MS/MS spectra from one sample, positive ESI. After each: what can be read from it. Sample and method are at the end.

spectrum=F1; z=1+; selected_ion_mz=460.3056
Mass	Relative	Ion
60.9635	40
67.0546	42	C5H7+
69.0703	53	C5H9+
120.0810	999	C8H10N+
125.1162	42
131.0495	45	C9H7O+
165.1268	48	C11H17O+
166.0865	401	C9H12NO2+
277.2131	46
416.2350	62
END
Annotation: C27H42NO5+; most likely C27H41NO5 as [M+H]+. No structure assigned. Class: Carboxylic acids and derivatives. RT 272 s.

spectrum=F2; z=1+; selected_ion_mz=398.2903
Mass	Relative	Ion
56.0503	194	C3H6N+
67.0548	149	C5H7+
71.0861	97
74.0606	692	C3H8NO+
81.0707	167	C6H9+
85.1016	94
95.0860	202	C7H11+
99.0806	73	C6H11O+
102.0554	587	C4H8NO2+
106.0501	76	C3H8NO3+
109.1013	72	C8H13+
113.0964	80
120.0658	999	C4H10NO3+
121.1010	68	C9H13+
182.1179	65
267.1368	68
279.2312	62	C18H31O2+
380.2812	223	C22H38NO4+ (loss of H2O)
END
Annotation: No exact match. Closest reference: FA 16:1 amide of threonine ([M+H]+ 356.2795), shifted by +42.0106 (+C2H2O). That gives C22H39NO5 ([M+H]+). The formula is firmer than the structure. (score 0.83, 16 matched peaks). RT 272 s.

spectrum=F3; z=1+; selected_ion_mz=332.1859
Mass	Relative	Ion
74.0969	78	C4H12N+
81.0703	66	C6H9+
84.0445	69	C4H6NO+
91.0550	62	C7H7+
95.0855	60	C7H11+
105.0704	360	C8H9+
108.0811	78	C7H10N+
109.0652	62	C7H9O+
109.0890	69
119.0858	192	C9H11+
123.0803	143	C8H11O+
136.1125	311	C9H14N+
150.0912	62	C9H12NO+
151.0745	85
164.1070	317	C10H14NO+
182.1176	999	C10H16NO2+
218.1192	55
332.1885	55	precursor
END
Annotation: Ion formula C19H26NO4+; adduct and structure open. RT 228 s.

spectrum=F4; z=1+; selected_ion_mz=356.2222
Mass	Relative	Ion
68.0502	107	C4H6N+
69.0702	109	C5H9+
70.0656	215	C4H8N+
79.0548	106	C6H7+
82.0654	134	C5H8N+
95.0493	192	C6H7O+
105.0702	164	C8H9+
143.0856	134	C11H11+
155.0857	221	C12H11+
169.1012	148	C13H13+
192.0929	143	C15H12+•
197.1321	184	C15H17+
199.1120	108	C14H15O+
207.1167	228	C16H15+
210.1033	156
213.1272	135	C15H17O+
225.1272	999	C16H17O+
356.2224	173	precursor
END
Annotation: Ion formula C22H30NO3+; adduct and structure open. RT 248 s.

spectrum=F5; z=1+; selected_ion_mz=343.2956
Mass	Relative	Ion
57.0705	94	C4H9+
69.0704	42	C5H9+
74.0970	999	C4H12N+
81.0702	55	C6H9+
121.1018	48	C9H13+
132.1017	50	C6H14NO2+
138.1279	56	C9H16N+
156.1384	298	C9H18NO+
252.1942	116
270.2063	240	C15H28NO3+ (loss of C4H11N)
END
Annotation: Ion formula C19H39N2O3+; adduct and structure open. RT 222 s.

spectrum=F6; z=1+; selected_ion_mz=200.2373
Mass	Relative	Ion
57.0706	227	C4H9+
69.0341	46
69.0704	40	C5H9+
71.0862	175	C5H11+
74.0970	85	C4H12N+
75.1003	49
85.1019	38	C6H13+
86.0605	64
91.0551	22
93.0707	27
100.0760	27
113.9639	31
200.2373	999	precursor
END
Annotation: Ion formula C13H30N+; adduct and structure open. RT 260 s.

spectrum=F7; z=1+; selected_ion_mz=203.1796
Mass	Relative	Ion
55.0550	72	C4H7+
67.0548	116	C5H7+
69.0706	133	C5H9+
81.0704	317	C6H9+
91.0549	60	C7H7+
93.0702	152	C7H9+
95.0860	693	C7H11+
105.0702	360	C8H9+ (loss of C7H14)
107.0859	318	C8H11+ (loss of C7H12)
109.1015	591	C8H13+ (loss of C7H10)
119.0858	314	C9H11+ (loss of C6H12)
121.1015	156	C9H13+ (loss of C6H10)
123.1170	72	C9H15+ (loss of C6H8)
133.1013	270	C10H13+ (loss of C5H10)
147.1168	668	C11H15+ (loss of C4H8)
161.1324	187	C12H17+ (loss of C3H6)
175.1482	94	C13H19+ (loss of C2H4)
203.1793	999	precursor
END
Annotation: Ion formula C15H23+; adduct and structure open. RT 265 s.

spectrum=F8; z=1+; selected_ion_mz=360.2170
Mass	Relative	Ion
67.0547	47	C5H7+
81.0703	100	C6H9+
93.0703	57	C7H9+
120.0809	999	C8H10N+
149.1326	51	C11H17+
166.0858	382	C9H12NO2+
185.0712	172
213.0657	204
258.1491	71	C16H20NO2+
END
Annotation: Ion formula C21H30NO4+; adduct and structure open. Class: Carboxylic acids and derivatives. RT 270 s.

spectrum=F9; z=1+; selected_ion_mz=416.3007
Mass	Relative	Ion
56.0502	163	C3H6N+
67.0549	79	C5H7+
71.0859	53	C5H11+
74.0606	585	C3H8NO+
81.0704	126	C6H9+
85.1018	56	C6H13+
95.0858	135	C7H11+
99.0808	61	C6H11O+
102.0553	504	C4H8NO2+
113.0961	59	C7H13O+
120.0657	999	C4H10NO3+
121.1010	40	C9H13+
147.1168	42
279.2310	46
380.2790	123	C22H38NO4+ (loss of 2 H2O)
END
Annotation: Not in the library, but it fragments like 3-hydroxyhexadecanoyl homoserine (CCCCCCCCCCCCCC(O)CC(=O)NC(CCO)C(=O)O) offset by +42.0106 = +C2H2O. Formula C22H41NO6, [M+H]+. The scaffold is a hypothesis. RT 271 s.

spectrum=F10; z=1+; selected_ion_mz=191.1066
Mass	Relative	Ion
117.0701	182	C9H9+ (loss of C3H6O2)
131.0493	98	C9H7O+ (loss of C3H8O)
139.9827	49
145.1012	999	C11H13+ (loss of CH2O2)
155.0856	61	C12H11+ (loss of 2 H2O)
167.9770	58
173.0961	340	C12H13O+ (loss of H2O)
191.1064	61	precursor
END
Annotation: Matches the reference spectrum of Butylphthalide. Formula C12H14O2, ion [M+H]+, structure c12ccccc1C(CCCC)OC2=O. RT 272 s.

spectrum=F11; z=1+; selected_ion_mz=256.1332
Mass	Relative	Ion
57.0340	102	C3H5O+
115.0547	73	C9H7+
119.9556	62
156.1009	44
165.0700	113	C13H9+ (loss of C3H9NO2)
180.0828	46
181.0880	66	C13H11N+•
182.0968	539	C13H12N+ (loss of C3H6O2)
196.1119	196	C14H14N+ (loss of C2H4O2)
200.0692	113
210.0907	162
210.1486	104
214.1224	385	C14H16NO+ (loss of C2H2O)
217.9657	370
217.9926	102
228.1029	245	C14H14NO2+ (loss of C2H4)
238.1222	161	C16H16NO+ (loss of H2O)
256.1335	999	precursor
END
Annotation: Ion formula C16H18NO2+; adduct and structure open. RT 262 s.

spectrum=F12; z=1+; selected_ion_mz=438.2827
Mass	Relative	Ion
105.0701	65	C8H9+
142.0479	122	C4H9NNaO3+
219.1236	332	C10H19O5+
232.7799	48
289.0858	47
319.2253	85	C18H32NaO3+
337.2337	170
376.2827	471	C21H39NNaO3+ (loss of CH2O3)
420.2708	189
438.2826	999	precursor
END
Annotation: C22H41NNaO6+; most likely C22H41NO6 as [M+Na]+. No structure assigned. RT 272 s.
Possible structures for C22H41NO6 [M+Na]+ (probability): 0.07 CC(O)C(NC(=O)CCCCCCCC1OC1CCCCCCCCO)C(=O)O (in silico); 0.06 CC(O)C(NC(=O)CCCCCCCCCCCCCCCCC(=O)O)C(=O)O (in silico); 0.87 none of these

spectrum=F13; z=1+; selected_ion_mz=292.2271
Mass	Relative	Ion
70.0657	78	C4H8N+
84.0813	251	C5H10N+
105.0701	86	C8H9+
119.0857	256	C9H11+
132.1016	41	C6H14NO2+
133.1014	107	C10H13+
161.1324	999	C12H17+
178.1592	60	C12H20N+
292.2274	60	precursor
END
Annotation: Ion formula C18H30NO2+; adduct and structure open. RT 223 s.

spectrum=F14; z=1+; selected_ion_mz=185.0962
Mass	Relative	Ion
86.0968	65
117.9796	35
129.0701	112	C10H9+ (loss of C3H4O)
142.0775	260	C11H10+•
157.1012	587	C12H13+ (loss of CO)
167.0858	112	C13H11+ (loss of H2O)
170.0730	70	C12H10O+•
185.0960	999	precursor
END
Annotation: Formula only (level 4): C13H12O, [M+H]+. RT 235 s.

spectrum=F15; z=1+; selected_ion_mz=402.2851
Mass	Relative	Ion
57.0705	55	C4H9+
60.0451	548	C2H6NO+
67.0549	107	C5H7+
74.0968	56	C4H12N+
81.0704	209	C6H9+
88.0395	170	C3H6NO2+
93.0702	60	C7H9+
95.0860	184	C7H11+
106.0502	999	C3H8NO3+
109.1018	66	C8H13+
113.0961	62	C7H13O+
133.1010	62	C10H13+
147.1169	76	C11H15+
149.1335	49	C11H17+
227.0807	54
279.2319	74	C18H31O2+
303.3314	73
366.2632	73	C21H36NO4+ (loss of 2 H2O)
END
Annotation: C21H40NO6+; most likely C21H39NO6 as [M+H]+. No structure assigned. Class: Carboxylic acids and derivatives. RT 264 s.

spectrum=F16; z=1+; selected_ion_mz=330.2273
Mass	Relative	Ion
67.0547	142	C5H7+
69.0704	217	C5H9+
74.0605	193	C3H8NO+
81.0701	280	C6H9+
83.0859	294	C6H11+
95.0858	356	C7H11+
97.1014	200	C7H13+
102.0552	116	C4H8NO2+
109.1012	293	C8H13+
119.0854	214	C9H11+
120.0656	235	C4H10NO3+
123.1169	153	C9H15+
147.1174	147	C11H15+
175.1478	444	C13H19+
183.1745	999	C12H23O+
193.1582	160	C13H21O+
199.1462	125
211.1687	124	C13H23O2+
END
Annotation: C17H32NO5+; most likely C17H31NO5 as [M+H]+. No structure assigned. Class: Carboxylic acids and derivatives. RT 273 s.

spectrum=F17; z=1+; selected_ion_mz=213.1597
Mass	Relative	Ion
55.0548	71	C4H7+
57.0704	50	C4H9+
59.0498	795	C3H7O+
69.0705	194	C5H9+
82.0654	82	C5H8N+
86.0969	999	C5H12N+
88.0761	40	C4H10NO+
100.0759	215	C5H10NO+
145.0972	155	C6H13N2O2+ (loss of C5H8)
146.0810	257
157.0973	347	C7H13N2O2+ (loss of C4H8)
213.1599	285	precursor
END
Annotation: Ion formula C11H21N2O2+; adduct and structure open. RT 248 s.

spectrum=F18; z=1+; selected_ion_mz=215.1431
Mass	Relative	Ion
69.0341	880	C4H5O+
74.0970	423
81.0702	93	C6H9+
105.0701	219	C8H9+
116.0528	127
119.0858	164	C9H11+ (loss of C6H8O)
131.0862	126	C10H11+ (loss of C5H8O)
133.1015	205	C10H13+ (loss of C5H6O)
145.1013	306	C11H13+ (loss of C4H6O)
155.0866	103	C12H11+ (loss of C3H8O)
157.1014	238	C12H13+ (loss of C3H6O)
159.1166	270	C12H15+ (loss of C3H4O)
173.0965	142	C12H13O+ (loss of C3H6)
173.1328	81	C13H17+ (loss of C2H2O)
182.1086	92	C14H14+•
187.1482	199	C14H19+ (loss of CO)
197.1325	240	C15H17+ (loss of H2O)
215.1434	999	precursor
END
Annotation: Ion formula C15H19O+; adduct and structure open. RT 243 s.

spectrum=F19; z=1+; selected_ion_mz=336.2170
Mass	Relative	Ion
67.0548	55	C5H7+
69.0704	48	C5H9+
70.0658	999	C4H8N+
84.0813	43	C5H10N+
91.0541	43	C7H7+
105.0700	53	C8H9+
119.0857	98	C9H11+
136.0757	140	C8H10NO+
145.1010	87	C11H13+
159.1169	92	C12H15+
161.1326	143	C12H17+
165.0544	68	C9H9O3+
182.0808	63	C9H12NO3+
184.1332	64	C10H18NO2+
187.1108	69
204.1387	41	C13H18NO+
END
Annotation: Ion formula C19H30NO4+; adduct and structure open. RT 261 s.

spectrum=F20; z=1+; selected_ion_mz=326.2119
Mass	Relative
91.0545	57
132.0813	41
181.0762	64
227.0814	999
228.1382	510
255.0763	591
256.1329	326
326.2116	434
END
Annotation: Not annotated. RT 254 s.

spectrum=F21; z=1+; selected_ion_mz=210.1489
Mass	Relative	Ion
55.0186	58	C3H3O+
55.0549	180	C4H7+
69.0705	97	C5H9+
72.0814	508	C4H10N+
83.0861	200	C6H11+
98.0603	99	C5H8NO+
111.0807	207	C7H11O+ (loss of C5H9NO)
114.0554	51	C5H8NO2+ (loss of C7H12)
115.0546	72	C9H7+ (loss of C3H13NO2)
144.9607	66
156.1020	939	C8H14NO2+ (loss of C4H6)
165.0698	312
167.0730	119
182.0968	233
182.1542	91	C11H20NO+ (loss of CO)
186.1123	83
208.0762	68
210.1490	999	precursor
END
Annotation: Ion formula C12H20NO2+; adduct and structure open. RT 260 s.

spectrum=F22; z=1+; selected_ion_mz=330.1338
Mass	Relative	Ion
69.0704	346	C5H9+
70.0653	51	C4H8N+
86.0968	410	C5H12N+
91.0543	63	C7H7+
117.0699	102	C9H9+
161.0596	217	C10H9O2+
171.0442	96	C11H7O2+
172.0756	47	C11H10NO+
173.0600	75	C11H9O2+
188.0715	235	C11H10NO2+
189.0546	114	C11H9O3+
200.0705	999	C12H10NO2+
214.0862	103	C13H12NO2+
216.0653	805	C12H10NO3+
256.1322	88
284.0626	210
284.1276	142	C17H18NO3+ (loss of CH2O2)
312.0582	49
END
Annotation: Ion formula C18H20NO5+; adduct and structure open. RT 246 s.

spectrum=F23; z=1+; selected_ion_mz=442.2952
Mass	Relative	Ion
67.0548	51	C5H7+
93.0703	52	C7H9+
120.0810	999	C8H10N+
166.0864	307	C9H12NO2+
277.2159	71	C18H29O2+
END
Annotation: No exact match. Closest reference: FA 18:3 amide of phenylalanine ([M+H]+ 426.3003), shifted by +15.9949 (+O). Ion C27H40NO4+, neutral C27H39NO4. Probably an extra oxygen (hydroxylated or oxidized form); the site is not known. Treat the relationship as a lead only. RT 272 s.

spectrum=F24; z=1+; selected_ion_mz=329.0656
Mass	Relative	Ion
169.0648	114	C12H9O+
197.0599	258	C13H9O2+
225.0549	47	C14H9O3+
227.0693	60
253.0493	93	C15H9O4+ (loss of C2H4O3)
255.0650	154	C15H11O4+ (loss of C2H2O3)
283.0599	999	C16H11O5+ (loss of CH2O2)
296.0316	336
311.0554	161	C17H11O6+ (loss of H2O)
END
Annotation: C17H13O7+; most likely C17H12O7 as [M+H]+. No structure assigned. RT 247 s.

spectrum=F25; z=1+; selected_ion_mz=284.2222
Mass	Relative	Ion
57.0341	324	C3H5O+
69.0705	162	C5H9+
81.0705	191	C6H9+
85.0656	52	C5H9O+
95.0861	49	C7H11+
97.0653	47	C6H9O+
130.0651	79	C9H8N+
132.1021	43	C6H14NO2+
135.1169	90	C10H15+
140.1074	72	C8H14NO+
152.1434	271	C10H18N+
153.1275	69	C10H17O+
170.1539	999	C10H20NO+
196.1322	52
222.0725	101
266.2118	93	C16H28NO2+ (loss of H2O)
269.9781	50
284.2244	144	precursor
END
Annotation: C16H30NO3+; most likely C16H29NO3 as [M+H]+. No structure assigned. RT 252 s.

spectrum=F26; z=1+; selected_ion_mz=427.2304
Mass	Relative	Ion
59.9819	55
67.9849	54
185.0421	139	C6H10NaO5+
223.2068	114	C15H27O+
223.2334	161
265.1463	69
265.1775	999	C14H26NaO3+
427.2305	302	precursor
END
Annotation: Ion formula C20H36NaO8+; adduct and structure open. RT 260 s.

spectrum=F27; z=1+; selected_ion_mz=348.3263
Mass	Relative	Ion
58.0658	390	C3H8N+
91.0547	893	C7H7+
256.2638	423	C16H34NO+ (loss of C7H8)
348.3259	999	precursor
END
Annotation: C23H42NO+; most likely C23H42NO as [M]+. No structure assigned. Class: Benzene and substituted derivatives. RT 253 s.
Possible structures for C23H42NO [M]+ (probability): 0.18 C[N+](C)(CCCCCCCCCCCCCCO)Cc1ccccc1 (in silico); 0.82 none of these

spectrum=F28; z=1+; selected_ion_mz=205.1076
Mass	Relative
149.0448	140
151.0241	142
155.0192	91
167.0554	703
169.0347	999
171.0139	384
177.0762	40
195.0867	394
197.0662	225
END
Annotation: No annotation. RT 270 s.

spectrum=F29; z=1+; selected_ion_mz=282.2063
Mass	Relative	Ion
57.0341	202	C3H5O+
67.0548	54	C5H7+
69.0704	146	C5H9+
70.0658	999	C4H8N+
79.0548	562	C6H7+
95.0495	54	C6H7O+
95.0860	184	C7H11+
105.0702	124	C8H9+
112.1123	104	C7H14N+
125.0964	72	C8H13O+
133.1014	288	C10H13+
138.0909	70	C8H12NO+
151.1116	344	C10H15O+
168.1384	379	C10H18NO+
221.8029	84
221.8282	57
226.1800	105	C13H24NO2+ (loss of C3H4O)
267.9997	234
END
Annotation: Ion formula C16H28NO3+; adduct and structure open. RT 243 s.

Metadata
Organisms in the study include: Botrytis cinerea, Bacillus subtilis
Acquired on: Q Exactive HF
Method: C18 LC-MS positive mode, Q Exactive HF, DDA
Study: Botrytis-Bacillus - Interaction
Keywords: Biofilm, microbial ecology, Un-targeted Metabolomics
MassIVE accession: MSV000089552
